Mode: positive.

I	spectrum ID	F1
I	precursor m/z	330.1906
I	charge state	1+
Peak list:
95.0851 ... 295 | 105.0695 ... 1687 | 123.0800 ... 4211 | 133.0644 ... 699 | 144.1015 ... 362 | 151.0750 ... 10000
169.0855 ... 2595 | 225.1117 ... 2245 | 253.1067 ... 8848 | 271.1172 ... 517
Fragment formulas: 253.1067 C13H17O5+, 151.0750 C9H11O2+. Ion formula C16H28NO6+; adduct and structure open. Class: Fatty Acyls. (p = 1.00). It comes off at 294 s.

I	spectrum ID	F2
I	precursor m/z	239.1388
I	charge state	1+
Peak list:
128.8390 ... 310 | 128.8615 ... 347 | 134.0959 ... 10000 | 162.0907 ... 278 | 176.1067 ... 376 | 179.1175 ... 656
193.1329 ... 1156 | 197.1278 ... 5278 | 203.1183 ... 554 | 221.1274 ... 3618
Main product ions: 221.1274 C12H17N2O2+, 203.1183 C12H15N2O+, 197.1278 C10H17N2O2+, 193.1329 C11H17N2O+, 179.1175 C10H15N2O+, 134.0959 C9H12N+. C12H19N2O3+; most likely C12H18N2O3 as [M+H]+. No structure assigned. Class: Carboxylic acids and derivatives. (p = 0.92). It comes off at 337 s.
Chance of each structure for C12H18N2O3 [M+H]+: CC(=O)NC(CCCCn1cccc1)C(=O)O (in silico) 18% | none of these 82%

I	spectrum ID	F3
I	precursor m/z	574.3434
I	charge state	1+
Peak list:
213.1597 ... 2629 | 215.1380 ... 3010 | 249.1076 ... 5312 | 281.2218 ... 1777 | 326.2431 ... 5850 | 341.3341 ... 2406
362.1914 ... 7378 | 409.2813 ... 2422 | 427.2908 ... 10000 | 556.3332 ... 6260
Fragment formulas: 556.3332 C26H46N5O8+, 362.1914 C15H28N3O7+, 326.2431 C17H32N3O3+. C26H48N5O9+; most likely C26H47N5O9 as [M+H]+. No structure assigned. (p = 0.99). It comes off at 299 s.
Chance of each structure for C26H47N5O9 [M+H]+: CC(C)CC(N)C(=O)NC(C(=O)NC(CC(C)C)C(=O)NC(C(=O)NC(CCC(=O)O)C(=O)O)C(C)O)C(C)C (in silico) 12% | CCC(C)C(N)C(=O)NC(C(=O)NC(CC(C)C)C(=O)NC(C(=O)NC(CCC(=O)O)C(=O)O)C(C)O)C(C)C (in silico) 8% | none of these 80%

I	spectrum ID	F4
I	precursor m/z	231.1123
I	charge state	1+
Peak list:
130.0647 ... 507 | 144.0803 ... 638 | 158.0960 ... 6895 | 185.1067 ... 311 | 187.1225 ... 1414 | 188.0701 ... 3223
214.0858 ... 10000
The precursor loses H3N (ammonia) to 214.0858. Putatively Tetrahydroharman-3-carboxylic acid (C13H14N2O2, [M+H]+): CC1NC(C(=O)O)Cc2c1[nH]c1ccccc21 Isomers are not excluded. It comes off at 288 s.

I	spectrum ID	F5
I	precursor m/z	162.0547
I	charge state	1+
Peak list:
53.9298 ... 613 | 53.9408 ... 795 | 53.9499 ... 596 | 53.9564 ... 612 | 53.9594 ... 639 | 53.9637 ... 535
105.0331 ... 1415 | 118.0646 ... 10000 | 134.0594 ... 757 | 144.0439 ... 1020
Fragment formulas: 144.0439 C9H6NO+, 118.0646 C8H8N+, 105.0331 C7H5O+. C9H8NO2+; most likely C9H7NO2 as [M+H]+. No structure assigned. (p = 1.00). It comes off at 323 s.
Chance of each structure for C9H7NO2 [M+H]+: Indole-3-carboxylic acid, O=C(O)c1c[nH]c2ccccc12 24% | Indole-5-carboxylic acid, O=C(O)c1ccc2[nH]ccc2c1 7% | none of these 69%

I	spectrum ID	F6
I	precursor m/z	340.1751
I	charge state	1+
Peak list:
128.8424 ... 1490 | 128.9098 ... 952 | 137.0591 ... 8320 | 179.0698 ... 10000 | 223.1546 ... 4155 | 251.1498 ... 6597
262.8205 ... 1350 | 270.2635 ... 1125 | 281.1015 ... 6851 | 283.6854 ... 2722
Main product ions: 281.1015 C14H17O6+, 179.0698 C10H11O3+, 137.0591 C8H9O2+. Ion formula C17H26NO6+; adduct and structure open. (p = 0.96). It comes off at 288 s.

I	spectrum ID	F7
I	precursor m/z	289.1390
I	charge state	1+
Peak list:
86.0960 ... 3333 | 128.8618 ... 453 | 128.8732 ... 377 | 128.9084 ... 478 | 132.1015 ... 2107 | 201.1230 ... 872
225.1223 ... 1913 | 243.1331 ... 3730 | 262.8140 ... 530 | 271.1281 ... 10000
Peaks explained: 271.1281 C12H19N2O5+, 243.1331 C11H19N2O4+, 132.1015 C6H14NO2+, 86.0960 C5H12N+. C12H21N2O6+; most likely C12H20N2O6 as [M+H]+. No structure assigned. Class: Carboxylic acids and derivatives. (p = 0.96). It comes off at 299 s.

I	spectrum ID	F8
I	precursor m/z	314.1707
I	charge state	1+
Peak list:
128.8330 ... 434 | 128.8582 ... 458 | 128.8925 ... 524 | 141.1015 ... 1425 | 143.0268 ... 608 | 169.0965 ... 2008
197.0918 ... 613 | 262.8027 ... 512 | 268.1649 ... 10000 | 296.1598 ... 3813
Fragment formulas: 296.1598 C14H22N3O4+, 268.1649 C13H22N3O3+, 197.0918 C9H13N2O3+, 169.0965 C8H13N2O2+, 141.1015 C7H13N2O+. C14H24N3O5+; most likely C14H23N3O5 as [M+H]+. No structure assigned. Class: Carboxylic acids and derivatives. (p = 0.97). It comes off at 301 s.
Chance of each structure for C14H23N3O5 [M+H]+: CCC1(CC)NC(=O)N(CC(=O)NC(C(=O)O)C(C)C)C1=O 13% | none of these 87%

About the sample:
Species: Homo sapiens
Mass spectrometer: LTQ Orbitrap
Study design: Postprandial urine metabolomics in a randomized, single-blinded, two-arm trial of bilberry (Vaccinium myrtillus) and blueberry (Vaccinium corymbosum) supplements. Urine was collected at baseline and several times after intake to follow metabolite kinetics. The data were used to test feature-based molecular networking with nutrition-specific spectral libraries.
Run details: time: 24 h; material: urine; treatment: bilberry (Vaccinium myrtillus) supplement; method: positive ionization, DDA, LTQ Orbitrap
Study: FBMN Bilberry Blueberry Intervention Human Trial Urine
MassIVE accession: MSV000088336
